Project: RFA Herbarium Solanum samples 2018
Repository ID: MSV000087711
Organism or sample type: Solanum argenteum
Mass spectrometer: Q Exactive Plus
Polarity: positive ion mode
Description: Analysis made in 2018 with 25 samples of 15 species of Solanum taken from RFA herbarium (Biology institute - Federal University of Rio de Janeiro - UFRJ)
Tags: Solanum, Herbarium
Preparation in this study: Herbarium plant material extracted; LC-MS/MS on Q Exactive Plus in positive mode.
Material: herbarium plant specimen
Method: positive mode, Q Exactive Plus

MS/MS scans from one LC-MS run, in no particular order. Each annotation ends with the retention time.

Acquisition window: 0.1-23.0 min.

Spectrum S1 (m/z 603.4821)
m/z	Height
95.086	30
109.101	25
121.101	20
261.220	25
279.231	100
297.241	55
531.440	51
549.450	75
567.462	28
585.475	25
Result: Fragment formulas: 549.450 C34H61O5+, 279.231 C18H31O2+. Ion C34H67O8+, likely [M+H]+ of C34H66O8; structure open. (p = 0.92). Retention 906 s.

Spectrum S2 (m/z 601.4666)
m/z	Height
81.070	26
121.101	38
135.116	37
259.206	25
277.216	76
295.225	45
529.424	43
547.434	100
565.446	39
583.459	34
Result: Fragments: 547.434 C34H59O5+, 529.424 C34H57O4+, 277.216 C18H29O2+. The ion is C34H65O8+. (p = 0.98). Retention 875 s.

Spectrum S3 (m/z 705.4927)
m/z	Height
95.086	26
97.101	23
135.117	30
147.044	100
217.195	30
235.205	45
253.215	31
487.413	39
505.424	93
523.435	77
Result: Fragment formulas: 523.435 C32H59O5+, 505.424 C32H57O4+, 235.205 C16H27O+, 147.044 C9H7O2+. Ion C41H69O9+, likely [M+H]+ of C41H68O9; structure open. (p = 0.78). Retention 1028 s.

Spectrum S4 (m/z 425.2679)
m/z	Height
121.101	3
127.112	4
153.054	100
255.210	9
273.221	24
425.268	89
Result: Fragments: 273.221 C19H29O+, 153.054 C8H9O3+. The ion is C27H37O4+. (p = 1.00). Retention 943 s.
Ranked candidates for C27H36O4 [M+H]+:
Brevione B, CC1=CCC2C3(C)CCC(=O)C(C)(C)C3CCC2(C)C12Cc1c(c(C)c(C)oc1=O)O2, p=0.14
CC1=CCC2C3(C)CCC(=O)CC(C)C3CCC2(C)C12Cc1c(c(C)c(C)oc1=O)O2, p=0.04
other, p=0.82

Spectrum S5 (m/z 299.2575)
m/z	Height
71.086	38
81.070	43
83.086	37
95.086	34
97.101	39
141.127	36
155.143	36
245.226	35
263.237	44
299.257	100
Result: Fragments: 263.237 C18H31O+, 141.127 C9H17O+, 97.101 C7H13+, 83.086 C6H11+, 81.070 C6H9+, 71.086 C5H11+. The ion is C18H35O3+. Class: Fatty Acyls. (p = 1.00). Retention 869 s.

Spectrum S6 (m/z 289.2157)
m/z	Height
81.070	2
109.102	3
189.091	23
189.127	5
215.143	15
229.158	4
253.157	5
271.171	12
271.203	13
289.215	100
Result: Fragment formulas: 215.143 C15H19O+, 189.127 C13H17O+, 189.091 C12H13O2+. The ion is C19H29O2+. (p = 1.00). Retention 878 s.

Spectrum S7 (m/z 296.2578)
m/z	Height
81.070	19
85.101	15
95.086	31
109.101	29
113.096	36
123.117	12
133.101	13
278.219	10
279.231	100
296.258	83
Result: The ion is C18H34NO2+. (p = 1.00). Retention 896 s.

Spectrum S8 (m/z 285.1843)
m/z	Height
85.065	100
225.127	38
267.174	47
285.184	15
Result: Main product ions: 267.174 C19H23O+, 225.127 C16H17O+, 85.065 C5H9O+. The ion is C19H25O2+. (p = 1.00). Retention 853 s.

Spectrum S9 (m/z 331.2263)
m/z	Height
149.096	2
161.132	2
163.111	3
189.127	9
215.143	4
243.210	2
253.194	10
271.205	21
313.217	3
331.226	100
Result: Peaks explained: 271.205 C19H27O+, 253.194 C19H25+. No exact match. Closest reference: 7-oxo-13-epi-pimara-8,15-dien-18-oic acid, C=CC1(C)CCC2=C(C1)C(=O)CC1C(C)(C(=O)O)CCCC21C ([M+H]+ 317.2111), shifted by +14.0157 (+CH2). (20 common, 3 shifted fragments) Ion C21H31O3+, neutral C21H30O3. Likely change: one more CH2 (methylated form or homolog). The link is tentative. Retention 989 s.

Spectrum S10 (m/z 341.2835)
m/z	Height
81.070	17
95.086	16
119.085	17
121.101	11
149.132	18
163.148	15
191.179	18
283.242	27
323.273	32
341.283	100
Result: Fragment formulas: 323.273 C24H35+, 283.242 C21H31+, 149.132 C11H17+. The ion is C24H37O+. (p = 0.99). Retention 1041 s.

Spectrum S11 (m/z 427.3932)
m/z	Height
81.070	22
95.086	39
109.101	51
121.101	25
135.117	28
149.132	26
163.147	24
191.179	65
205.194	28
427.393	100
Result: Fragments: 191.179 C14H23+, 109.101 C8H13+, 95.086 C7H11+. Ion C30H51O+, likely [M+H]+ of C30H50O; structure open. Class: Prenol lipids. (p = 0.94). Retention 1055 s.
Ranked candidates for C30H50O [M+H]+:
Friedelin, CC1C(=O)CCC2C1(C)CCC1C2(C)CCC2(C)C3CC(C)(C)CCC3(C)CCC12C, p=0.48
Germanicol, CC1(C)C=C2C3CCC4C5(C)CCC(O)C(C)(C)C5CCC4(C)C3(C)CCC2(C)CC1, p=0.08
CC1C(=O)CCC2C1(C)CCC1(C)C3(C)CCC4(C)CCC(C)(C)CC4C3CCC21C, p=0.05
CC1CC(C)(C)CC2C1CCC1(C)C3CCC4(C)C(C)C(=O)CCC4C3(C)CCC21C, p=0.03
other, p=0.36

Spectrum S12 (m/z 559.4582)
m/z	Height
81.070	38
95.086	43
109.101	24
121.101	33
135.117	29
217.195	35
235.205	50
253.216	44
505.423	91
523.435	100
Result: Fragment formulas: 523.435 C32H59O5+, 505.423 C32H57O4+, 253.216 C16H29O2+, 235.205 C16H27O+, 95.086 C7H11+, 81.070 C6H9+. Ion C32H63O7+, likely [M+H]+ of C32H62O7; structure open. Class: Fatty Acyls. (p = 0.97). Retention 930 s.
Ranked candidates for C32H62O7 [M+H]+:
O=C(O)CCCCCCCCC(O)CCCCCCOC(=O)CCCCCCCCC(O)CCCCCCO, p=0.10
O=C(O)CCCCCCCCC(CCCCCCO)OC(=O)CCCCCCCCC(O)CCCCCCO, p=0.06
other, p=0.84

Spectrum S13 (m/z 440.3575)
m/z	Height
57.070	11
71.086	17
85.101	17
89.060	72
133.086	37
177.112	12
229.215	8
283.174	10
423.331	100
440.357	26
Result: Fragments: 423.331 C22H47O7+, 133.086 C6H13O3+, 89.060 C4H9O2+. Ion C22H50NO7+, likely [M+NH4]+ of C22H46O7; structure open. Class: Organooxygen compounds. (p = 0.95). Retention 947 s.
Ranked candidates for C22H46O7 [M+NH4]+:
CCCCCCCCCCOCCOCCOCCOCCOCCOCCO, p=0.45
CC(C)CCCCCCCOCCOCCOCCOCCOCCOCCO, p=0.06
other, p=0.49

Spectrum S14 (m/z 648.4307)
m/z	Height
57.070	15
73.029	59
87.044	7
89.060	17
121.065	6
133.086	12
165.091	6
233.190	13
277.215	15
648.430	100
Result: Main product ions: 277.215 C18H29O2+, 89.060 C4H9O2+, 73.029 C3H5O2+, 57.070 C4H9+. Ion C33H62NO11+, likely [M+NH4]+ of C33H58O11; structure open. Class: Benzene and substituted derivatives. (p = 0.93). Retention 1004 s.
Ranked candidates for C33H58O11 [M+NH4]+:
CC(C)(C)CC(C)(C)c1ccc(OCCOCCOCCOCCOCCOCCOCCOCCOCCOC=O)cc1 (in silico), p=0.16
other, p=0.84

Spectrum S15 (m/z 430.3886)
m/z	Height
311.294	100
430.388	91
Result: The ion is C25H52NO4+. (p = 0.93). Retention 1049 s.

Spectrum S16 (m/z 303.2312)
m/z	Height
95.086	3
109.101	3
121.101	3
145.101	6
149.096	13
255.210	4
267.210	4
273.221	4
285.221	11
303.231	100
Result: Peaks explained: 285.221 C20H29O+, 149.096 C10H13O+, 145.101 C11H13+. The ion is C20H31O2+. (p = 1.00). Retention 926 s.

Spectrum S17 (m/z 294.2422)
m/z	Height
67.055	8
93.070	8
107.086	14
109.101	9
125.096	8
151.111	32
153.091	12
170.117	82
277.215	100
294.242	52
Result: Assigned ions: 277.215 C18H29O2+, 170.117 C9H16NO2+, 153.091 C9H13O2+, 151.111 C10H15O+, 109.101 C8H13+, 107.086 C8H11+. The ion is C18H32NO2+. Class: Fatty Acyls. (p = 0.98). Retention 873 s.

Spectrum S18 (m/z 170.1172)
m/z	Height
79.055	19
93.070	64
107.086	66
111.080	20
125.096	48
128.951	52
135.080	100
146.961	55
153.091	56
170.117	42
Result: Fragments: 135.080 C9H11O+, 107.086 C8H11+. The ion is C9H16NO2+. (p = 1.00). Retention 1023 s.

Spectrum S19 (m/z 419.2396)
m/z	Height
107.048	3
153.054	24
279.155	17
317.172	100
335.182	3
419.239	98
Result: Main product ions: 317.172 C17H26NaO4+, 153.054 C8H9O3+. The ion is C22H36NaO6+. (p = 0.96). Retention 962 s.

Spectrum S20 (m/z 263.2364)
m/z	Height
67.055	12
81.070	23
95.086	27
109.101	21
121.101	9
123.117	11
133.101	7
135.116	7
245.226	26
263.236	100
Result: Fragment formulas: 245.226 C18H29+, 95.086 C7H11+. The ion is C18H31O+. Class: Fatty Acyls. (p = 1.00). Retention 890 s.

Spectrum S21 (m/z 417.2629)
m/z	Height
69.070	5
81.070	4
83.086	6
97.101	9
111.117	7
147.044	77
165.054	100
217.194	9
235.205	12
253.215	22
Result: Fragments: 253.215 C16H29O2+, 235.205 C16H27O+, 165.054 C9H9O3+, 147.044 C9H7O2+. Ion formula probably C25H37O5+. (p = 0.81). Retention 1047 s.

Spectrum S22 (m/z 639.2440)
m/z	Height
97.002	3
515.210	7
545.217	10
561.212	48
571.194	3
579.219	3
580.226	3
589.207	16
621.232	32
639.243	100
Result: Main product ions: 589.207 C34H29N4O6+, 561.212 C33H29N4O5+. Ion C35H35N4O8+, likely [M+H]+ of C35H34N4O8; structure open. Class: Tetrapyrroles and derivatives. (p = 0.94). Retention 865 s.

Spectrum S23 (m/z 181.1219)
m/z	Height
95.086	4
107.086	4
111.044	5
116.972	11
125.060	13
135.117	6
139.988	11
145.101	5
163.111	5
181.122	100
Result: Fragment formulas: 145.101 C11H13+, 135.117 C10H15+, 125.060 C7H9O2+. Ion C11H17O2+, likely [M+H]+ of C11H16O2; structure open. (p = 0.92). Retention 967 s.

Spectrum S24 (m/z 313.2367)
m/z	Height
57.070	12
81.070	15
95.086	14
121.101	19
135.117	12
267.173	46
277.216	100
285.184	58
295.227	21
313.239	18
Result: Fragments: 295.227 C18H31O3+, 277.216 C18H29O2+, 135.117 C10H15+, 121.101 C9H13+, 95.086 C7H11+, 81.070 C6H9+. The ion is C18H33O4+. (p = 0.99). Retention 897 s.

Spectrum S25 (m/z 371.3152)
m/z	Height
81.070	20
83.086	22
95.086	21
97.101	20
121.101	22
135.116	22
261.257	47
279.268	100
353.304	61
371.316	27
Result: The ion is C22H43O4+. Class: Glycerolipids. (p = 1.00). Retention 1023 s.

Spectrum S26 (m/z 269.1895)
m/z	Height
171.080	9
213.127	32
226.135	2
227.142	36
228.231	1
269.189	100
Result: Peaks explained: 227.142 C16H19O+, 213.127 C15H17O+, 171.080 C12H11O+. The ion is C19H25O+. (p = 1.00). Retention 1014 s.

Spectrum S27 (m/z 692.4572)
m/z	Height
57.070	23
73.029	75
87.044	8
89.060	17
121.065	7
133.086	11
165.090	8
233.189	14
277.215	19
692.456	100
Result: Assigned ions: 73.029 C3H5O2+, 57.070 C4H9+. Ion C35H66NO12+, likely [M+NH4]+ of C35H62O12; structure open. Class: Benzene and substituted derivatives. (p = 0.92). Retention 999 s.
Ranked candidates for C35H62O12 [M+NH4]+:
CC(C)(C)CC(C)(C)c1ccc(OCCOCCOCCOCCOCCOCCOCCOCCOCCOCCOC=O)cc1 (in silico), p=0.15
other, p=0.85

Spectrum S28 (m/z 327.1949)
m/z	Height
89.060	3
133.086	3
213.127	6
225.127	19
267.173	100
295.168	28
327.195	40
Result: The ion is C21H27O3+. Class: Prenol lipids. (p = 1.00). Retention 960 s.

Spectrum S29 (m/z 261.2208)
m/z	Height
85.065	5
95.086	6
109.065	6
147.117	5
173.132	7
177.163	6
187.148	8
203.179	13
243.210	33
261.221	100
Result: Fragment formulas: 243.210 C18H27+, 203.179 C15H23+. The ion is C18H29O+. (p = 1.00). Retention 872 s.

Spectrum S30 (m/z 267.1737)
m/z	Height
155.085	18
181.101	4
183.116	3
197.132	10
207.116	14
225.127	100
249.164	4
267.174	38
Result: The ion is C19H23O+. May be an in-source fragment. (p = 1.00). Retention 864 s.

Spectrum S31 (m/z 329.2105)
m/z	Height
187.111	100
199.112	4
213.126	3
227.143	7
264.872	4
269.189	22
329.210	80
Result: Fragment formulas: 269.189 C19H25O+, 187.111 C13H15O+. The ion is C21H29O3+. Class: Prenol lipids. (p = 1.00). Retention 1015 s.

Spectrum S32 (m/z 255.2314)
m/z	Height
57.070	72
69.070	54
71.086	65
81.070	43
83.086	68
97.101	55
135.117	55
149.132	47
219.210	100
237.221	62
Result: Fragments: 219.210 C16H27+, 83.086 C6H11+, 71.086 C5H11+, 57.070 C4H9+. The ion is C16H31O2+. Class: Fatty Acyls. (p = 1.00). Retention 891 s.

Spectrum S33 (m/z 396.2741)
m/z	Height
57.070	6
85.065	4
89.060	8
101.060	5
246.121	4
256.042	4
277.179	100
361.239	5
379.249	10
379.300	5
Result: Ion C22H38NO5+, likely [M+NH4]+ of C22H34O5; structure open. (p = 0.96). Retention 1025 s.
Ranked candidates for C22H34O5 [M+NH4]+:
CCCC1(CCC)C(=O)C(C(=O)CC(C)C)=C(O)C(C(=O)CC(C)C)=C1O, p=0.17
other, p=0.83

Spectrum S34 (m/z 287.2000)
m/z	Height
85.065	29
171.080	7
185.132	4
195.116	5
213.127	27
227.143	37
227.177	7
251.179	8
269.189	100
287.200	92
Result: Fragment formulas: 269.189 C19H25O+, 251.179 C19H23+, 227.143 C16H19O+, 213.127 C15H17O+, 171.080 C12H11O+, 85.065 C5H9O+. Ion C19H27O2+, likely [M+H]+ of C19H26O2; structure open. (p = 0.87). Retention 901 s.
Ranked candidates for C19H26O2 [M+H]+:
19-Nor-4-hydroxyabieta-8,11,13-trien-7-one, CC(C)c1ccc2c(c1)C(=O)CC1C(C)(O)CCCC21C, p=0.15
other, p=0.85

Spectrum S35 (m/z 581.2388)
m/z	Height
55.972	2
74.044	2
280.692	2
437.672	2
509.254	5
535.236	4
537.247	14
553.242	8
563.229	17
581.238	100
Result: Ion C33H33N4O6+, likely [M+H]+ of C33H32N4O6; structure open. Class: Tetrapyrroles and derivatives. (p = 0.90). Retention 1004 s.
Ranked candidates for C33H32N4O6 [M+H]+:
CCC1=C(C)c2cc3nc(cc4[nH]c(c5c6[nH]c(cc1n2)c(C)c6C(=O)OC5=O)C(CCC(=O)O)C4C)C(C)=C3C(C)=O, p=0.14
other, p=0.86

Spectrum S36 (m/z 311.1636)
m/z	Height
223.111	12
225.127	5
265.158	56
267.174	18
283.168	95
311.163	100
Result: Assigned ions: 283.168 C19H23O2+, 267.174 C19H23O+, 265.158 C19H21O+. The ion is C20H23O3+. (p = 0.97). Retention 910 s.

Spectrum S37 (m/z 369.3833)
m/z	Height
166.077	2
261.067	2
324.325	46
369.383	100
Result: Ion C23H49N2O+, likely [M+H]+ of C23H48N2O; structure open. (p = 0.96). Retention 1018 s.
Ranked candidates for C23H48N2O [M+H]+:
Stearamidopropyl dimethylamine, CCCCCCCCCCCCCCCCCC(=O)NCCCN(C)C, p=0.47
N-[3-(dimethylamino)propyl]-16-methylheptadecanamide, CC(C)CCCCCCCCCCCCCCC(=O)NCCCN(C)C, p=0.23
other, p=0.30
